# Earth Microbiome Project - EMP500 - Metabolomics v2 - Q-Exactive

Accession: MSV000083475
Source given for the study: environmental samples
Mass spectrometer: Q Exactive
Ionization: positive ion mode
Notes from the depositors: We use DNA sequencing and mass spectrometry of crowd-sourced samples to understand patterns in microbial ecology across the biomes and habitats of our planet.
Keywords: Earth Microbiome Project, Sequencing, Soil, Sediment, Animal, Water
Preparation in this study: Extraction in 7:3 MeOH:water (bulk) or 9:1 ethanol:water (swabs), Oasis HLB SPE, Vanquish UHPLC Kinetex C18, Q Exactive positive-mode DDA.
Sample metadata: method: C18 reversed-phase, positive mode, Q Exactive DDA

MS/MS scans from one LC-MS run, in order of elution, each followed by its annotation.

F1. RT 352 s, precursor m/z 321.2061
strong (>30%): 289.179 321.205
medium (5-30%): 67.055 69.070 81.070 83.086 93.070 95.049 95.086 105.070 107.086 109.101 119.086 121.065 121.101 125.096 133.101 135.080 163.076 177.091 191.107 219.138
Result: The ion is C19H29O4+. Estimated probability 1.00.
Peaks: m/z 321.205 C19H29O4+ precursor; m/z 289.179 C18H25O3+ loss of CH4O; m/z 219.138 C14H19O2+; m/z 191.107 C12H15O2+; m/z 177.091 C11H13O2+; m/z 163.076 C10H11O2+; m/z 135.080 C9H11O+; m/z 125.096 C8H13O+; m/z 121.065 C8H9O+; m/z 119.086 C9H11+; m/z 109.101 C8H13+; m/z 107.086 C8H11+; m/z 105.070 C8H9+; m/z 95.086 C7H11+; m/z 95.049 C6H7O+; m/z 93.070 C7H9+; m/z 83.086 C6H11+; m/z 81.070 C6H9+; m/z 69.070 C5H9+; m/z 67.055 C5H7+

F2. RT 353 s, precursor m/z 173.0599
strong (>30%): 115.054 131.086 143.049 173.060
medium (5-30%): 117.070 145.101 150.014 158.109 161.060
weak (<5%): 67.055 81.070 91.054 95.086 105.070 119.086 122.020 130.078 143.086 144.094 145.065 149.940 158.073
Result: The ion is C11H9O2+. Estimated probability 1.00.
Peaks: m/z 173.060 C11H9O2+ precursor; m/z 145.065 C10H9O+ loss of CO; m/z 143.049 C10H7O+ loss of CH2O; m/z 117.070 C9H9+ loss of C2O2; m/z 115.054 C9H7+ loss of C2H2O2

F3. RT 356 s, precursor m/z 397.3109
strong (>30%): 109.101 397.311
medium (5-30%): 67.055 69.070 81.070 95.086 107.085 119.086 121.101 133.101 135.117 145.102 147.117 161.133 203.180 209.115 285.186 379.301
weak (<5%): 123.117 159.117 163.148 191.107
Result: The ion is C27H41O2+. Estimated probability 0.99.
Peaks: m/z 397.311 C27H41O2+ precursor; m/z 203.180 C15H23+; m/z 191.107 C12H15O2+; m/z 163.148 C12H19+; m/z 123.117 C9H15+; m/z 119.086 C9H11+; m/z 109.101 C8H13+; m/z 107.085 C8H11+; m/z 95.086 C7H11+; m/z 81.070 C6H9+; m/z 69.070 C5H9+; m/z 67.055 C5H7+

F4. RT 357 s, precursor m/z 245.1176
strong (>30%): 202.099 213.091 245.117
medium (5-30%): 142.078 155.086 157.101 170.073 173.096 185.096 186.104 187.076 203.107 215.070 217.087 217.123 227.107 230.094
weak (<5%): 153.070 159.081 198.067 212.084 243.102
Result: The ion is C15H17O3+. Estimated probability 0.99.
Peaks: m/z 245.117 C15H17O3+ precursor; m/z 230.094 C14H14O3+•; m/z 227.107 C15H15O2+ loss of H2O; m/z 217.123 C14H17O2+ loss of CO; m/z 217.087 C13H13O3+ loss of C2H4; m/z 215.070 C13H11O3+ loss of C2H6; m/z 213.091 C14H13O2+ loss of CH4O; m/z 203.107 C13H15O2+ loss of C2H2O; m/z 202.099 C13H14O2+•; m/z 187.076 C12H11O2+ loss of C3H6O; m/z 186.104 C13H14O+•; m/z 185.096 C13H13O+ loss of C2H4O2; m/z 173.096 C12H13O+ loss of C3H4O2; m/z 159.081 C11H11O+ loss of C4H6O2; m/z 155.086 C12H11+ loss of C3H6O3

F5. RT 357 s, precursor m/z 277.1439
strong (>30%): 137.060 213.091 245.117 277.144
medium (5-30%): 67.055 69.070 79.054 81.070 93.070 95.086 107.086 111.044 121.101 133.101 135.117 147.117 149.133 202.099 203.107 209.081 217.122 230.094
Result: The ion is C16H21O4+. Estimated probability 0.99.
Peaks: m/z 277.144 C16H21O4+ precursor; m/z 245.117 C15H17O3+ loss of CH4O; m/z 217.122 C14H17O2+ loss of C2H4O2; m/z 213.091 C14H13O2+ loss of C2H8O2; m/z 209.081 C11H13O4+ loss of C5H8; m/z 203.107 C13H15O2+ loss of C3H6O2; m/z 202.099 C13H14O2+•; m/z 149.133 C11H17+; m/z 137.060 C8H9O2+; m/z 111.044 C6H7O2+; m/z 107.086 C8H11+; m/z 95.086 C7H11+; m/z 93.070 C7H9+; m/z 81.070 C6H9+; m/z 79.054 C6H7+; m/z 69.070 C5H9+; m/z 67.055 C5H7+

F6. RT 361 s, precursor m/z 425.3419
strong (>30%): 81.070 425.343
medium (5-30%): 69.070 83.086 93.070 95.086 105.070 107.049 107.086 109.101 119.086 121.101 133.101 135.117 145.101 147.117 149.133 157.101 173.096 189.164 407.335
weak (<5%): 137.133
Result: The ion is C29H45O2+. Estimated probability 0.90.
Peaks: m/z 425.343 C29H45O2+ precursor; m/z 189.164 C14H21+; m/z 173.096 C12H13O+; m/z 149.133 C11H17+; m/z 137.133 C10H17+; m/z 119.086 C9H11+; m/z 109.101 C8H13+; m/z 107.086 C8H11+; m/z 107.049 C7H7O+; m/z 105.070 C8H9+; m/z 95.086 C7H11+; m/z 93.070 C7H9+; m/z 83.086 C6H11+; m/z 81.070 C6H9+; m/z 69.070 C5H9+

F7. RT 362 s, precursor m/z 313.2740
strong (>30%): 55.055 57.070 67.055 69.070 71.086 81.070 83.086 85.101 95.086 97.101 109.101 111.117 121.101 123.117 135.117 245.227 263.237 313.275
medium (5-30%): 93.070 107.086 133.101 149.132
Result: The ion is C19H37O3+. Estimated probability 1.00.
Peaks: m/z 313.275 C19H37O3+ precursor; m/z 263.237 C18H31O+ loss of CH6O2; m/z 245.227 C18H29+ loss of CH8O3; m/z 149.132 C11H17+; m/z 123.117 C9H15+; m/z 111.117 C8H15+; m/z 109.101 C8H13+; m/z 107.086 C8H11+; m/z 97.101 C7H13+; m/z 95.086 C7H11+; m/z 93.070 C7H9+; m/z 85.101 C6H13+; m/z 83.086 C6H11+; m/z 81.070 C6H9+; m/z 71.086 C5H11+; m/z 69.070 C5H9+; m/z 67.055 C5H7+; m/z 57.070 C4H9+; m/z 55.055 C4H7+

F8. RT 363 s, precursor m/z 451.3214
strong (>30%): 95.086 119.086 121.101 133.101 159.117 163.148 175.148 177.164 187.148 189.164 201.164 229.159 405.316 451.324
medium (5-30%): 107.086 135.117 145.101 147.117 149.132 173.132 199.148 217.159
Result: Level 3: C30H42O3 | [M+H]+ | Dysolenticin B or isomer | C(=C(C)C)C1C=C(C2CCC3(C)C4=CCC5C(C)(C)C(=O)CCC5(C)C4CCC23C)C(=O)O1.
Peaks: m/z 451.324 C30H43O3+ precursor; m/z 405.316 C29H41O+ loss of CH2O2; m/z 229.159 C16H21O+; m/z 217.159 C15H21O+; m/z 201.164 C15H21+; m/z 199.148 C15H19+; m/z 189.164 C14H21+; m/z 187.148 C14H19+; m/z 177.164 C13H21+; m/z 175.148 C13H19+; m/z 163.148 C12H19+; m/z 149.132 C11H17+; m/z 119.086 C9H11+; m/z 107.086 C8H11+

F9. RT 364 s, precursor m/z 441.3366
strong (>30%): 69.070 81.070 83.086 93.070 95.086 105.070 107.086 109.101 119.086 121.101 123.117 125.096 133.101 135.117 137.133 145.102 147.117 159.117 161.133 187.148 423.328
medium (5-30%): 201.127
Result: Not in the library, but it fragments like Ergosterol peroxide (CC(C)C(C)C=CC(C)C1CCC2C1(C)CCC1C23C=CC2(CC(O)CCC12C)OO3) offset by +12.0000 = +C. Ion C29H45O3+, neutral C29H44O3. Treat the relationship as a lead only.
Peaks: m/z 201.127 C14H17O+; m/z 187.148 C14H19+; m/z 137.133 C10H17+; m/z 123.117 C9H15+; m/z 119.086 C9H11+; m/z 109.101 C8H13+; m/z 107.086 C8H11+; m/z 105.070 C8H9+; m/z 95.086 C7H11+; m/z 93.070 C7H9+; m/z 83.086 C6H11+; m/z 81.070 C6H9+; m/z 69.070 C5H9+

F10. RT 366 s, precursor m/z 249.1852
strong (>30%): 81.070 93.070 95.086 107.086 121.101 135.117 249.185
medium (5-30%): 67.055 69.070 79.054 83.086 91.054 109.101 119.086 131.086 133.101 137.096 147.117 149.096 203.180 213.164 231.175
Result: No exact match. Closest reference: FA 18:4 ([M+H]+ 277.2162), shifted by -28.0313 (-C2H4). Likely C16H24O2, observed as [M+H]+. Probably C2H4 fewer (chain two carbons shorter); the site is not known. The scaffold is a hypothesis.
Peaks: m/z 249.185 C16H25O2+ precursor; m/z 231.175 C16H23O+ loss of H2O; m/z 137.096 C9H13O+; m/z 119.086 C9H11+; m/z 109.101 C8H13+; m/z 107.086 C8H11+; m/z 95.086 C7H11+; m/z 93.070 C7H9+; m/z 91.054 C7H7+; m/z 83.086 C6H11+; m/z 81.070 C6H9+; m/z 79.054 C6H7+; m/z 69.070 C5H9+; m/z 67.055 C5H7+

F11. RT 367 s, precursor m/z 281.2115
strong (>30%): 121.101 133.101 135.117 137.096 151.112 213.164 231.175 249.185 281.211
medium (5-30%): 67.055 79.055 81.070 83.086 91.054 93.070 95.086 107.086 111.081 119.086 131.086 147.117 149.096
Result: The ion is C17H29O3+. Estimated probability 1.00.
Peaks: m/z 281.211 C17H29O3+ precursor; m/z 249.185 C16H25O2+ loss of CH4O; m/z 231.175 C16H23O+ loss of CH6O2; m/z 213.164 C16H21+ loss of CH8O3; m/z 151.112 C10H15O+; m/z 149.096 C10H13O+; m/z 137.096 C9H13O+; m/z 119.086 C9H11+; m/z 111.081 C7H11O+; m/z 107.086 C8H11+; m/z 95.086 C7H11+; m/z 93.070 C7H9+; m/z 91.054 C7H7+; m/z 83.086 C6H11+; m/z 81.070 C6H9+; m/z 79.055 C6H7+; m/z 67.055 C5H7+

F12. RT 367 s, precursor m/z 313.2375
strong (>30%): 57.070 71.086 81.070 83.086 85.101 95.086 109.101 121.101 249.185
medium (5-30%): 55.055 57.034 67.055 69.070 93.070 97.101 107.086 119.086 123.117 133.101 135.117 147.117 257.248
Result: The ion is C18H33O4+. Estimated probability 1.00.
Peaks: m/z 257.248 C16H33O2+ loss of C2O2; m/z 249.185 C16H25O2+ loss of C2H8O2; m/z 123.117 C9H15+; m/z 119.086 C9H11+; m/z 109.101 C8H13+; m/z 107.086 C8H11+; m/z 97.101 C7H13+; m/z 95.086 C7H11+; m/z 93.070 C7H9+; m/z 85.101 C6H13+; m/z 83.086 C6H11+; m/z 81.070 C6H9+; m/z 71.086 C5H11+; m/z 69.070 C5H9+; m/z 67.055 C5H7+; m/z 57.070 C4H9+; m/z 57.034 C3H5O+; m/z 55.055 C4H7+

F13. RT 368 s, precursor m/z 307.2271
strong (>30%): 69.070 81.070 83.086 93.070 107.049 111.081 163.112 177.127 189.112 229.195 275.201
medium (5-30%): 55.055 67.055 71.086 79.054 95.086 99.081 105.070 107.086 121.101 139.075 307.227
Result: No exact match. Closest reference: FA 18:2;O3 ([M+H-2H2O]+ 293.2111), shifted by +14.0157 (+CH2). That gives C19H31O3+. The formula is firmer than the structure.
Peaks: m/z 307.227 C19H31O3+ precursor; m/z 275.201 C18H27O2+ loss of CH4O; m/z 229.195 C17H25+ loss of C2H6O3; m/z 177.127 C12H17O+; m/z 163.112 C11H15O+; m/z 111.081 C7H11O+; m/z 107.086 C8H11+; m/z 107.049 C7H7O+; m/z 105.070 C8H9+; m/z 95.086 C7H11+; m/z 93.070 C7H9+; m/z 83.086 C6H11+; m/z 81.070 C6H9+; m/z 79.054 C6H7+; m/z 69.070 C5H9+; m/z 67.055 C5H7+; m/z 55.055 C4H7+

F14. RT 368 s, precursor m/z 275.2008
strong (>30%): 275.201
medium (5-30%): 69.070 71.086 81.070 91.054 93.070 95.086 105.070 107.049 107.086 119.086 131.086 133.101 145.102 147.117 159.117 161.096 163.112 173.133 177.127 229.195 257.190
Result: The ion is C18H27O2+. Class: Fatty Acyls. Estimated probability 1.00.
Peaks: m/z 275.201 C18H27O2+ precursor; m/z 257.190 C18H25O+ loss of H2O; m/z 229.195 C17H25+ loss of CH2O2; m/z 177.127 C12H17O+ loss of C6H10O; m/z 163.112 C11H15O+; m/z 161.096 C11H13O+; m/z 119.086 C9H11+; m/z 107.086 C8H11+; m/z 107.049 C7H7O+; m/z 105.070 C8H9+; m/z 95.086 C7H11+; m/z 93.070 C7H9+; m/z 91.054 C7H7+; m/z 81.070 C6H9+; m/z 71.086 C5H11+; m/z 69.070 C5H9+

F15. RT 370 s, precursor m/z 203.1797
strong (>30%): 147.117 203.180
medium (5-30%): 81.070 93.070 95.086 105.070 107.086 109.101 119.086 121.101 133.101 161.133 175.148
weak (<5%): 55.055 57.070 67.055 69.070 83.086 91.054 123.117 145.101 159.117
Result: The ion is C15H23+. Estimated probability 1.00.
Peaks: m/z 203.180 C15H23+ precursor; m/z 175.148 C13H19+ loss of C2H4; m/z 123.117 C9H15+ loss of C6H8; m/z 119.086 C9H11+ loss of C6H12; m/z 109.101 C8H13+ loss of C7H10; m/z 107.086 C8H11+ loss of C7H12; m/z 105.070 C8H9+ loss of C7H14; m/z 95.086 C7H11+; m/z 93.070 C7H9+; m/z 91.054 C7H7+; m/z 83.086 C6H11+; m/z 81.070 C6H9+; m/z 69.070 C5H9+; m/z 67.055 C5H7+; m/z 57.070 C4H9+; m/z 55.055 C4H7+

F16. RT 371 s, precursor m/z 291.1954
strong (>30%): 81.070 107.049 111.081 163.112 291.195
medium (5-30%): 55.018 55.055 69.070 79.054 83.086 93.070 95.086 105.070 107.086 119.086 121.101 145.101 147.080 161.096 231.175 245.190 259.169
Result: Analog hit: FA 18:3;O2 | [M+H-H2O]+ | delta -2.0157 | -H2. Ion formula C18H27O3+. The formula is firmer than the structure.
Peaks: m/z 291.195 C18H27O3+ precursor; m/z 163.112 C11H15O+; m/z 161.096 C11H13O+; m/z 147.080 C10H11O+; m/z 119.086 C9H11+; m/z 111.081 C7H11O+; m/z 107.086 C8H11+; m/z 107.049 C7H7O+; m/z 105.070 C8H9+; m/z 95.086 C7H11+; m/z 93.070 C7H9+; m/z 83.086 C6H11+; m/z 81.070 C6H9+; m/z 79.054 C6H7+; m/z 69.070 C5H9+; m/z 55.055 C4H7+; m/z 55.018 C3H3O+

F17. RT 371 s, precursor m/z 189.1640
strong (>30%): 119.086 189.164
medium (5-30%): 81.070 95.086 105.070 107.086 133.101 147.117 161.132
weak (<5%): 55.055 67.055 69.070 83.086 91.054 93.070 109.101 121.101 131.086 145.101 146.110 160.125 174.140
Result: The ion is C14H21+. Estimated probability 1.00.
Peaks: m/z 189.164 C14H21+ precursor; m/z 119.086 C9H11+ loss of C5H10; m/z 109.101 C8H13+ loss of C6H8; m/z 107.086 C8H11+ loss of C6H10; m/z 105.070 C8H9+ loss of C6H12; m/z 95.086 C7H11+ loss of C7H10; m/z 93.070 C7H9+ loss of C7H12; m/z 91.054 C7H7+ loss of C7H14; m/z 83.086 C6H11+; m/z 81.070 C6H9+; m/z 69.070 C5H9+; m/z 67.055 C5H7+; m/z 55.055 C4H7+

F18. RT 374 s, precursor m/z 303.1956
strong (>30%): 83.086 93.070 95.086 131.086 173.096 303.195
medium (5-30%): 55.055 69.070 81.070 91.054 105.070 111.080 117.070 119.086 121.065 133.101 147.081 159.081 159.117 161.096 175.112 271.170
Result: The ion is C19H27O3+. Estimated probability 1.00.
Peaks: m/z 303.195 C19H27O3+ precursor; m/z 271.170 C18H23O2+ loss of CH4O; m/z 175.112 C12H15O+; m/z 173.096 C12H13O+; m/z 161.096 C11H13O+; m/z 159.081 C11H11O+; m/z 147.081 C10H11O+; m/z 121.065 C8H9O+; m/z 119.086 C9H11+; m/z 117.070 C9H9+; m/z 111.080 C7H11O+; m/z 105.070 C8H9+; m/z 95.086 C7H11+; m/z 93.070 C7H9+; m/z 91.054 C7H7+; m/z 83.086 C6H11+; m/z 81.070 C6H9+; m/z 69.070 C5H9+; m/z 55.055 C4H7+

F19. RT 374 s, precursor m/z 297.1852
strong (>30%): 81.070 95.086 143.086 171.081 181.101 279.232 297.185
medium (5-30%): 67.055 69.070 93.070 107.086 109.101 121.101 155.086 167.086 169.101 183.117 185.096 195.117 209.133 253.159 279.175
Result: The ion is C20H25O2+. Estimated probability 1.00.
Peaks: m/z 297.185 C20H25O2+ precursor; m/z 279.175 C20H23O+ loss of H2O; m/z 253.159 C18H21O+ loss of C2H4O; m/z 209.133 C16H17+ loss of C4H8O2; m/z 195.117 C15H15+; m/z 185.096 C13H13O+; m/z 183.117 C14H15+; m/z 181.101 C14H13+; m/z 171.081 C12H11O+; m/z 169.101 C13H13+; m/z 167.086 C13H11+; m/z 155.086 C12H11+; m/z 143.086 C11H11+; m/z 109.101 C8H13+; m/z 107.086 C8H11+; m/z 95.086 C7H11+; m/z 93.070 C7H9+; m/z 81.070 C6H9+; m/z 69.070 C5H9+; m/z 67.055 C5H7+

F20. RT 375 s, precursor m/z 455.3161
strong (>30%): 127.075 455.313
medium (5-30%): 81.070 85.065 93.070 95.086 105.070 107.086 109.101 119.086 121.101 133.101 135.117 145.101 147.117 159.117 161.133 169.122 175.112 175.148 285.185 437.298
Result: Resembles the [M+H-H2O]+ spectrum of enoxolone (CC1(C(=O)O)CCC2(C)CCC3(C)C(=CC(=O)C4C5(C)CCC(O)C(C)(C)C5CCC43C)C2C1, m/z 453.3363); the precursor differs by +O -CH2. That gives C29H43O4+. The formula is firmer than the structure.
Peaks: m/z 455.313 C29H43O4+ precursor; m/z 175.148 C13H19+; m/z 175.112 C12H15O+; m/z 119.086 C9H11+; m/z 109.101 C8H13+; m/z 107.086 C8H11+; m/z 105.070 C8H9+; m/z 95.086 C7H11+; m/z 93.070 C7H9+; m/z 85.065 C5H9O+; m/z 81.070 C6H9+

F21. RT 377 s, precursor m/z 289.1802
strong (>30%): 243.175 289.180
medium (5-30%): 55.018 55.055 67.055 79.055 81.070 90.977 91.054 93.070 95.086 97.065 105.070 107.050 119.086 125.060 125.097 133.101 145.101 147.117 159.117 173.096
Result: The ion is C18H25O3+. Estimated probability 0.98.
Peaks: m/z 289.180 C18H25O3+ precursor; m/z 243.175 C17H23O+ loss of CH2O2; m/z 173.096 C12H13O+; m/z 125.097 C8H13O+; m/z 125.060 C7H9O2+; m/z 119.086 C9H11+; m/z 107.050 C7H7O+; m/z 105.070 C8H9+; m/z 97.065 C6H9O+; m/z 95.086 C7H11+; m/z 93.070 C7H9+; m/z 91.054 C7H7+; m/z 81.070 C6H9+; m/z 79.055 C6H7+; m/z 67.055 C5H7+; m/z 55.055 C4H7+; m/z 55.018 C3H3O+

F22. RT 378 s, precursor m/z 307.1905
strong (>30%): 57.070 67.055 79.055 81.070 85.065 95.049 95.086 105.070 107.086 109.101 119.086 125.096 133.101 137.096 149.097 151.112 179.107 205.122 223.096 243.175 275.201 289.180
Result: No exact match. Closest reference: FA 18:3;O2 ([M+H-H2O]+ 293.2111), shifted by +13.9793 (+O -H2). Ion formula C18H27O4+. The link is tentative.
Peaks: m/z 289.180 C18H25O3+ loss of H2O; m/z 151.112 C10H15O+; m/z 149.097 C10H13O+; m/z 137.096 C9H13O+; m/z 125.096 C8H13O+; m/z 119.086 C9H11+; m/z 109.101 C8H13+; m/z 107.086 C8H11+; m/z 105.070 C8H9+; m/z 95.086 C7H11+; m/z 95.049 C6H7O+; m/z 85.065 C5H9O+; m/z 81.070 C6H9+; m/z 79.055 C6H7+; m/z 67.055 C5H7+

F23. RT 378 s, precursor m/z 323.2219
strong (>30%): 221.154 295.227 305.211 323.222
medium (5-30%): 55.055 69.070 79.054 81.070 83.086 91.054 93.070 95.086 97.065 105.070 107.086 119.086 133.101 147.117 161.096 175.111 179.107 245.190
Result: The ion is C19H31O4+. Estimated probability 0.96.
Peaks: m/z 323.222 C19H31O4+ precursor; m/z 305.211 C19H29O3+ loss of H2O; m/z 295.227 C18H31O3+ loss of CO; m/z 245.190 C17H25O+ loss of C2H6O3; m/z 221.154 C14H21O2+; m/z 179.107 C11H15O2+; m/z 175.111 C12H15O+; m/z 161.096 C11H13O+; m/z 119.086 C9H11+; m/z 107.086 C8H11+; m/z 105.070 C8H9+; m/z 97.065 C6H9O+; m/z 95.086 C7H11+; m/z 93.070 C7H9+; m/z 91.054 C7H7+; m/z 83.086 C6H11+; m/z 81.070 C6H9+; m/z 79.054 C6H7+; m/z 69.070 C5H9+; m/z 55.055 C4H7+

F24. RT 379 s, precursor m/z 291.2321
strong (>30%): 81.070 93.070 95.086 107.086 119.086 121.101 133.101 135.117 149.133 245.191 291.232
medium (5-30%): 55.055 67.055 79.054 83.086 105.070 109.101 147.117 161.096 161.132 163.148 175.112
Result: The ion is C19H31O2+. Estimated probability 1.00.
Peaks: m/z 291.232 C19H31O2+ precursor; m/z 245.191 C17H25O+ loss of C2H6O; m/z 175.112 C12H15O+; m/z 163.148 C12H19+; m/z 161.096 C11H13O+; m/z 149.133 C11H17+; m/z 119.086 C9H11+; m/z 109.101 C8H13+; m/z 107.086 C8H11+; m/z 105.070 C8H9+; m/z 95.086 C7H11+; m/z 93.070 C7H9+; m/z 83.086 C6H11+; m/z 81.070 C6H9+; m/z 79.054 C6H7+; m/z 67.055 C5H7+; m/z 55.055 C4H7+

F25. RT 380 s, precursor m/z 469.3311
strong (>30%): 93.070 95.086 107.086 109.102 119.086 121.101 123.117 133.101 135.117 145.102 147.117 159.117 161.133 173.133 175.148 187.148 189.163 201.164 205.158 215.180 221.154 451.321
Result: C30H44O4, [M+H]+: CC1(C(=O)O)CCC2(C)CCC3(C)C(=C2C1)CC(=O)C1C2(C)CCC(=O)C(C)(C)C2CCC13C or an isomer (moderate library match).
Peaks: m/z 451.321 C30H43O3+ loss of H2O; m/z 189.163 C14H21+; m/z 187.148 C14H19+; m/z 175.148 C13H19+; m/z 123.117 C9H15+; m/z 119.086 C9H11+; m/z 109.102 C8H13+; m/z 107.086 C8H11+; m/z 95.086 C7H11+; m/z 93.070 C7H9+
